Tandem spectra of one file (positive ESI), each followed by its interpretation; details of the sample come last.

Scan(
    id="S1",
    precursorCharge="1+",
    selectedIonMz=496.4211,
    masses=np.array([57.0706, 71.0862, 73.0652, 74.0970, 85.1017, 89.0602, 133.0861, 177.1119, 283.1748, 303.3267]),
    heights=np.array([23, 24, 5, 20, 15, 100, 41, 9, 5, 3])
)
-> Assigned ions: 85.1017 C6H13+, 71.0862 C5H11+, 57.0706 C4H9+. The ion is C26H58NO7+. Likely class: Organooxygen compounds. (p = 0.99). Eluted at 656 s.

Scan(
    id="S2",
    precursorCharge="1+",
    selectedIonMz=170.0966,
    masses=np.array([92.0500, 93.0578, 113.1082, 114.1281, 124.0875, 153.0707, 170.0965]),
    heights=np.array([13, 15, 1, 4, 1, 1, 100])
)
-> Assigned ions: 153.0707 C12H9+, 92.0500 C6H6N+. The ion is C12H12N+. Likely class: Benzene and substituted derivatives. (p = 1.00). Eluted at 681 s.

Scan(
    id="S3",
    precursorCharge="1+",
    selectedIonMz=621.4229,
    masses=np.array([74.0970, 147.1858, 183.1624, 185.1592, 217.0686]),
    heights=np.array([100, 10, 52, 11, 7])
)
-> Unassigned. Eluted at 674 s.

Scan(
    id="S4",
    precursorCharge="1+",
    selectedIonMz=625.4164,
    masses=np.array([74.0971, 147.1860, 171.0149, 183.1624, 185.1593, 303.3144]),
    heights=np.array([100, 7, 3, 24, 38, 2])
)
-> Unassigned. Eluted at 667 s.

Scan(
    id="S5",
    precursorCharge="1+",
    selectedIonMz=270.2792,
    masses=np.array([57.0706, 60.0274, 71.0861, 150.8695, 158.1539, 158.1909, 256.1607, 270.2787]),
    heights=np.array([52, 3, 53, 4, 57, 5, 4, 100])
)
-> Fragments: 158.1909 C10H24N+, 158.1539 C9H20NO+, 71.0861 C5H11+, 57.0706 C4H9+. C17H36NO+; most likely C17H35NO as [M+H]+. No structure assigned. (p = 0.97). Eluted at 653 s.
Ranked candidates for C17H35NO [M+H]+: N,N-bis(2-ethylhexyl)formamide, CCCCC(CC)CN(C=O)CC(CC)CCCC, p=28%; N,N-dioctylformamide, CCCCCCCCN(C=O)CCCCCCCC, p=6%; N-octylnonanamide, CCCCCCCCNC(=O)CCCCCCCC, p=4%; not listed, p=62%

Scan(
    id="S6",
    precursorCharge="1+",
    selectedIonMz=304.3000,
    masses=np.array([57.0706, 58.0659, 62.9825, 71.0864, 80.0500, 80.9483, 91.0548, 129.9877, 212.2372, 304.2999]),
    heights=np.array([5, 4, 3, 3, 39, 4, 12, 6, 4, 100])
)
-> Assigned ions: 212.2372 C14H30N+, 91.0548 C7H7+, 80.0500 C5H6N+, 71.0864 C5H11+, 58.0659 C3H8N+, 57.0706 C4H9+. Cetylpyridinium, CCCCCCCCCCCCCCCC[n+]1ccccc1 or a close isomer (C21H38N, [M]+). (p = 0.91). Eluted at 690 s.
Ranked candidates for C21H38N [M]+: Cetylpyridinium, CCCCCCCCCCCCCCCC[n+]1ccccc1, p=91%; not listed, p=9%

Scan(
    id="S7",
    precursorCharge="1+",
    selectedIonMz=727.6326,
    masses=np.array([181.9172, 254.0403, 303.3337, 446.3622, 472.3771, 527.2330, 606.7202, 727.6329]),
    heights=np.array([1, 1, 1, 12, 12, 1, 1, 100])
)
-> Unassigned. Eluted at 686 s.

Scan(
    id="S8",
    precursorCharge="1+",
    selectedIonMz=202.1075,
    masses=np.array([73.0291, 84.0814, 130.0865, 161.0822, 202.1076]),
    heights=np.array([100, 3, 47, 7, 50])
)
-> Peaks explained: 161.0822 C7H13O4+, 130.0865 C6H12NO2+, 73.0291 C3H5O2+. The ion is C9H16NO4+. (p = 0.99). Eluted at 675 s.

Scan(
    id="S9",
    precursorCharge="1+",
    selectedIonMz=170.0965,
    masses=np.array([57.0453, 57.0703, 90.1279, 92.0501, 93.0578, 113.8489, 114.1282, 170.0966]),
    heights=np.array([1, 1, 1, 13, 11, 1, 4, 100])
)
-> The ion is C12H12N+. (p = 1.00). Eluted at 675 s.

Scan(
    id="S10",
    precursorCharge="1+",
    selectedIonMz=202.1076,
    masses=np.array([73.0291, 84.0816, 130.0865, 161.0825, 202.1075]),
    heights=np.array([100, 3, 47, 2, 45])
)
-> Assigned ions: 130.0865 C6H12NO2+, 73.0291 C3H5O2+. The ion is C9H16NO4+. (p = 0.99). Eluted at 692 s.

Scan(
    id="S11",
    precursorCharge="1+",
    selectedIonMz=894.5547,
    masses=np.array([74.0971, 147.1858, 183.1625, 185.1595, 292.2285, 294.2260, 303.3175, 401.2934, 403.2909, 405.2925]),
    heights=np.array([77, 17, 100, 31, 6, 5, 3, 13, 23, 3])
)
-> Not annotated. Eluted at 665 s.

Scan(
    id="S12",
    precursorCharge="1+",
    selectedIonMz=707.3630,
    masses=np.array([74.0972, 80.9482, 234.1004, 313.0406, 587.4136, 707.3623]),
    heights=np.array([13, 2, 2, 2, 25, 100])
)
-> Unassigned. Eluted at 679 s.

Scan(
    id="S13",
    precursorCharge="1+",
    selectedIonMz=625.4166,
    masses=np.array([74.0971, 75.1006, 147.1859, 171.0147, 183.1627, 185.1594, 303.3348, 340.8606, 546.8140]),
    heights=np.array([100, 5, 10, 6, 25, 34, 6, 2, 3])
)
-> No annotation. Eluted at 673 s.

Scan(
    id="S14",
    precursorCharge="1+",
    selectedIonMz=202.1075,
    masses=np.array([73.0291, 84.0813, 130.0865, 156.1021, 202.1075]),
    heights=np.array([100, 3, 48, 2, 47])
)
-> Main product ions: 130.0865 C6H12NO2+, 73.0291 C3H5O2+. The ion is C9H16NO4+. (p = 0.99). Eluted at 686 s.

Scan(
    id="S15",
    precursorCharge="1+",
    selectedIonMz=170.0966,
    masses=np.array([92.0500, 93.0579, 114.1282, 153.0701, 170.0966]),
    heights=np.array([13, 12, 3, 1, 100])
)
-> Main product ions: 153.0701 C12H9+, 92.0500 C6H6N+. The ion is C12H12N+. Likely class: Benzene and substituted derivatives. (p = 1.00). Eluted at 693 s.

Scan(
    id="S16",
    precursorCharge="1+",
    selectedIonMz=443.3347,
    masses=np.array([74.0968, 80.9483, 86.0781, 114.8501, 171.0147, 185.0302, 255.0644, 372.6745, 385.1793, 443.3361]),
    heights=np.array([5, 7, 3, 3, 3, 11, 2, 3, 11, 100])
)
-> Unknown. Eluted at 678 s.

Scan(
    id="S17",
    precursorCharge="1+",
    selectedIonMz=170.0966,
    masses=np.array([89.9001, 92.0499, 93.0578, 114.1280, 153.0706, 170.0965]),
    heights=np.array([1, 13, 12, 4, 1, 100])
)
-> Peaks explained: 153.0706 C12H9+, 92.0499 C6H6N+. The ion is C12H12N+. (p = 1.00). Eluted at 687 s.

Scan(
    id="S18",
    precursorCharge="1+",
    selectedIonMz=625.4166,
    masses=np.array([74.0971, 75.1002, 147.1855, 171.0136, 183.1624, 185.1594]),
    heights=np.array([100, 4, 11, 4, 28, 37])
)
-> No confident match or formula. Eluted at 655 s.

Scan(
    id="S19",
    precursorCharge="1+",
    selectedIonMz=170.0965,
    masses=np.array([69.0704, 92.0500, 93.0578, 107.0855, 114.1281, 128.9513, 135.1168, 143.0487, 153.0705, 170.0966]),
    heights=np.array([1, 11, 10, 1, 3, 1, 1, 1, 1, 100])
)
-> Fragments: 153.0705 C12H9+, 92.0500 C6H6N+. The ion is C12H12N+. (p = 1.00). Eluted at 647 s.

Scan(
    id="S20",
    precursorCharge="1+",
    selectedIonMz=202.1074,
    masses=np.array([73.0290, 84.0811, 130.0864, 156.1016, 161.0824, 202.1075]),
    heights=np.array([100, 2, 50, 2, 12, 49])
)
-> Fragments: 130.0864 C6H12NO2+, 73.0290 C3H5O2+. The ion is C9H16NO4+. (p = 0.99). Eluted at 670 s.

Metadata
Source given for the study: environmental samples
Acquired on: Q Exactive HF
Preparation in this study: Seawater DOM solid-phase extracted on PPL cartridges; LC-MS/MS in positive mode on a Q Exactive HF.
Extract: PPL solid-phase extraction
Method: LC-MS/MS positive mode, Q Exactive HF
Material: seawater dissolved organic matter
Setting: incubation experiment E2
Study: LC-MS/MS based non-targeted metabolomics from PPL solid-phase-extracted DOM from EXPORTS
